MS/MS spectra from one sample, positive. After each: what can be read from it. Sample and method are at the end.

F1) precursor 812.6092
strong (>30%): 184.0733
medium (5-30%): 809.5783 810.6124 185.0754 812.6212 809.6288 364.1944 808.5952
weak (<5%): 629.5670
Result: C46H87NO8P+; most likely C46H86NO8P as [M+H]+. No structure assigned. tR 46.1 min.
Fragment ions: 812.6212 C46H87NO8P+ (precursor); 184.0733 C5H15NO4P+

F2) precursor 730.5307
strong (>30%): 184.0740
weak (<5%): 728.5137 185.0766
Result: C40H77NO8P+; most likely C40H76NO8P as [M+H]+. No structure assigned. Likely class: Glycerophospholipids. tR 46.4 min.

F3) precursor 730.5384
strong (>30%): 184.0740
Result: Composition C40H77NO8P+; not identified further. Likely class: Glycerophospholipids. tR 46.9 min.

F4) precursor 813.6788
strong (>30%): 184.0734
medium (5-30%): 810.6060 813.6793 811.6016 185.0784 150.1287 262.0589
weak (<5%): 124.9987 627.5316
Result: C47H94N2O6P+; most likely C47H93N2O6P as [M+H]+. No structure assigned. tR 47.3 min.
Fragment ions: 813.6793 C47H94N2O6P+ (precursor); 184.0734 C5H15NO4P+; 150.1287 C10H16N+

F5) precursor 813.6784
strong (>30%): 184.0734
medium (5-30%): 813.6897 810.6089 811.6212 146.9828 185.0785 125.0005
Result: C47H94N2O6P+; most likely C47H93N2O6P as [M+H]+. No structure assigned. Likely class: Sphingolipids. tR 47.4 min.
Fragment ions: 813.6897 C47H94N2O6P+ (precursor); 184.0734 C5H15NO4P+; 146.9828 C4H4O4P+; 125.0005 C2H6O4P+

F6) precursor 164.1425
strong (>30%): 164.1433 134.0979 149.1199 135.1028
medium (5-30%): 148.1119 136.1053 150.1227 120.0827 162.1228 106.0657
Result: C11H18N+; most likely C11H17N as [M+H]+. No structure assigned. tR 47.5 min.
Fragment ions: 164.1433 C11H18N+ (precursor); 148.1119 C10H14N+ loss of CH4; 134.0979 C9H12N+ loss of C2H6; 120.0827 C8H10N+ loss of C3H8; 106.0657 C7H8N+ loss of C4H10

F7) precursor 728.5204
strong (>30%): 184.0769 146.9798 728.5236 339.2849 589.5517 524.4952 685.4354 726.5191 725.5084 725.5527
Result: Composition C38H76NNaO8P+; not identified further. Another ion of the same compound would help confirm this. tR 49.0 min.
Fragment ions: 728.5236 C38H76NNaO8P+ (precursor); 184.0769 C12H10NO+

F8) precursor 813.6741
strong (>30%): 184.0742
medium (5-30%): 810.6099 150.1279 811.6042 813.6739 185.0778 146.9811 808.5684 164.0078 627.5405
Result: C47H94N2O6P+; most likely C47H93N2O6P as [M+H]+. No structure assigned. tR 49.1 min.
Fragment ions: 150.1279 C10H16N+

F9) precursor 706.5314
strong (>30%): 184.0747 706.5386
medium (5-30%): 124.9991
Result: C38H77NO8P+; most likely C38H76NO8P as [M+H]+. No structure assigned. Likely class: Glycerophospholipids. tR 50.5 min.
Fragment ions: 706.5386 C38H77NO8P+ (precursor); 124.9991 C2H6O4P+

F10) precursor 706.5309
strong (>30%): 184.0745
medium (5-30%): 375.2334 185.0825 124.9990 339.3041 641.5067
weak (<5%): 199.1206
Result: C38H77NO8P+; most likely C38H76NO8P as [M+H]+. No structure assigned. tR 51.0 min.
Fragment ions: 339.3041 C25H39+; 185.0825 C9H13O4+; 124.9990 C2H6O4P+

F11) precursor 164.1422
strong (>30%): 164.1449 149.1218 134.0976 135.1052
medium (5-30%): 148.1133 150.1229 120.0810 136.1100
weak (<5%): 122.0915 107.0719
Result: C11H18N+; most likely C11H17N as [M+H]+. No structure assigned. tR 51.2 min.
Fragment ions: 164.1449 C11H18N+ (precursor); 148.1133 C10H14N+ loss of CH4; 134.0976 C9H12N+ loss of C2H6; 120.0810 C8H10N+ loss of C3H8

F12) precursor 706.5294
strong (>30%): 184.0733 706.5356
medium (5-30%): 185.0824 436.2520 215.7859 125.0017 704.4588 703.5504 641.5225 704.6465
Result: C38H77NO8P+; most likely C38H76NO8P as [M+H]+. No structure assigned. tR 51.5 min.
Fragment ions: 706.5356 C38H77NO8P+ (precursor); 185.0824 C9H13O4+; 184.0733 C5H15NO4P+; 125.0017 C2H6O4P+

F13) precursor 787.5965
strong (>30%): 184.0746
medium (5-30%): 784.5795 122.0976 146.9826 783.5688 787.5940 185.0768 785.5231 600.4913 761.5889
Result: C43H84N2O8P+; most likely C43H80NO8P as [M+NH4]+. No structure assigned. tR 52.1 min.
Fragment ions: 787.5940 C43H84N2O8P+ (precursor); 761.5889 C41H82N2O8P+ loss of C2H2; 146.9826 C4H4O4P+; 122.0976 C8H12N+

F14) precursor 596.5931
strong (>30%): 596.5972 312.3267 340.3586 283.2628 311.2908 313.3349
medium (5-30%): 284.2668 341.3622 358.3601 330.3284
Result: Composition C38H78NO3+; not identified further. tR 52.4 min.
Fragment ions: 596.5972 C38H78NO3+ (precursor); 340.3586 C22H46NO+; 312.3267 C20H42NO+; 283.2628 C18H35O2+

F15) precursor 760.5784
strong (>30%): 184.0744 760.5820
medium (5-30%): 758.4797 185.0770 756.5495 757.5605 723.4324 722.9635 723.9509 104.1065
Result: [M+H]+ of PC 34:1, C42H82NO8P. tR 53.5 min.
Fragment ions: 760.5820 C42H83NO8P+ (precursor); 104.1065 C5H14NO+

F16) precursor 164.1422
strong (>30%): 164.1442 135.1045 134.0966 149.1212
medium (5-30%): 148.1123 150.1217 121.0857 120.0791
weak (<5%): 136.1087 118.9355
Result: C11H18N+; most likely C11H17N as [M+H]+. No structure assigned. tR 56.5 min.
Fragment ions: 164.1442 C11H18N+ (precursor); 148.1123 C10H14N+ loss of CH4; 134.0966 C9H12N+ loss of C2H6; 120.0791 C8H10N+ loss of C3H8

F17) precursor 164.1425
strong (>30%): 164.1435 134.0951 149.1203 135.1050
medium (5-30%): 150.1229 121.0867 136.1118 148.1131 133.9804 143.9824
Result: C11H18N+; most likely C11H17N as [M+H]+. No structure assigned. tR 56.6 min.
Fragment ions: 164.1435 C11H18N+ (precursor); 148.1131 C10H14N+ loss of CH4; 136.1118 C9H14N+ loss of C2H4; 134.0951 C9H12N+ loss of C2H6

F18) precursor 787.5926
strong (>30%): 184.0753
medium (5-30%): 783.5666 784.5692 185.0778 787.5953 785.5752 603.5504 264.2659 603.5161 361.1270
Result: C43H84N2O8P+; most likely C43H80NO8P as [M+NH4]+. No structure assigned. tR 56.9 min.
Fragment ions: 787.5953 C43H84N2O8P+ (precursor); 264.2659 C18H34N+

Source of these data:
Sample origin: Homo sapiens
Acquired on: maXis
Study design: Metabolomics of human cystic fibrosis lung tissue samples analysed by mass spectrometry.
Clinical group: cystic fibrosis
Method: maXis instrument
Material: lung tissue
Project: CysticFibrosis LungTissue
Accession: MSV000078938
